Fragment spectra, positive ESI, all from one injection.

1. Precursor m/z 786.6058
strong (>30%): 184.075
medium (5-30%): 467.253 64.959 185.075 186.043 215.157 274.103 [C8H21NO7P+] 422.342 643.013 690.365 98.989 166.059 427.119 727.066 86.095 123.006 686.036 725.588 492.234 146.083 711.897 167.105 624.896 218.911 666.502 [C35H73NO8P+] 168.992 730.984 561.024 784.057 215.122 784.580 395.008 746.990 185.095 437.223 438.225 [C19H37NO8P+]
Result: Fragments are those of a phosphatidylcholine. Mass fits PC 36:2, C44H84NO8P, as [M+H]+. Only the total of carbons and double bonds is known. Eluted at 6.7 min.

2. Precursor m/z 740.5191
strong (>30%): 184.072 [C5H15NO4P+] 603.535 [C39H71O4+]
medium (5-30%): 185.078 599.500 [C39H67O4+] 306.275 313.270 239.234 725.565 600.510 [C35H71NO4P+] 164.011 [C4H7NO4P+] 578.518 577.519 [C37H69O4+] 666.471 666.526 [C39H73NO5P+] 425.308 604.530 [C38H70NO4+] 95.086 [C7H11+] 86.099 602.508 736.446 137.135 173.130 699.365 85.103 139.112 [C9H15O+] 337.162 599.084 247.246 737.460 265.255 278.093 [C14H17NO3P+] 87.056 542.482 205.152 361.276 [C23H37O3+] 161.070
Result: Tentative composition C41H75NO8P+. Class: Glycerophospholipids. Eluted at 9.9 min.

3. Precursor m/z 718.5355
strong (>30%): 184.075 577.518 [C37H69O4+]
medium (5-30%): 578.526 [C33H73NO4P+] 313.274 [C19H37O3+] 308.295 [C20H38NO+] 173.125 464.232 675.666 118.917 95.088 101.100 378.287 577.588 308.329 [C21H42N+] 164.023 175.131 [C9H19O3+] 233.177 489.221 121.104 123.113 107.092 117.097 479.361 109.106 282.282 [C18H36NO+] 576.508 [C33H71NO4P+] 184.033 271.132 715.565 146.987 534.378 457.277 588.572 580.053 649.399 186.086
Result: Composition C39H77NO8P+; not identified further. Class: Glycerophospholipids. Eluted at 10.2 min.

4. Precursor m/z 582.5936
strong (>30%): 282.278 [C18H36NO+] 299.305 [C18H39N2O+] 283.281
medium (5-30%): 281.295 [C18H37N2+] 152.045 497.268 254.144 415.235 345.214 537.537 [C34H69N2O2+] 290.178 284.288 264.099 360.123 580.567 467.553 101.070 [C4H9N2O+] 329.259 393.220 136.066 310.300 385.430 493.544 [C33H69N2+] 165.163 [C12H21+] 296.178 282.335 340.352 254.255 285.293 239.241 534.566 464.879 149.138 313.263 480.336
Result: Composition C36H76N3O2+; not identified further. This ion alone may not settle the call. Eluted at 10.5 min.

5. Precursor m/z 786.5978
strong (>30%): 184.074
medium (5-30%): 650.645 [C42H84NO3+] 652.685 721.041 266.923 616.618 202.898 542.690 578.708 654.591 [C40H81NO3P+] 282.883 365.009 378.859 570.336 695.721 255.915 744.149 501.230 306.902 646.706 648.588 107.086 [C8H11+] 430.794 181.033 518.275 587.689 644.040 654.753 613.743 646.600 238.869 566.020 725.928 702.596 723.263 366.183
Result: Lipid: PC 36:2 (C44H84NO8P, [M+H]+). Only the total of carbons and double bonds is known. Eluted at 13.5 min.

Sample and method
Organism listed for the study: Homo sapiens
Acquired on: maXis
Preparation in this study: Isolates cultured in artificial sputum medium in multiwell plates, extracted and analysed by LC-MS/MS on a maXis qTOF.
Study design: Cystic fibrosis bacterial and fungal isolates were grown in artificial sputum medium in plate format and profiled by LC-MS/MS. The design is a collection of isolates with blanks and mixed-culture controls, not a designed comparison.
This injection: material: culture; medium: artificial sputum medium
Dataset: CF Strains ASM Media
Keywords: Cystic Fibrosis, isolates, pathogen
Repository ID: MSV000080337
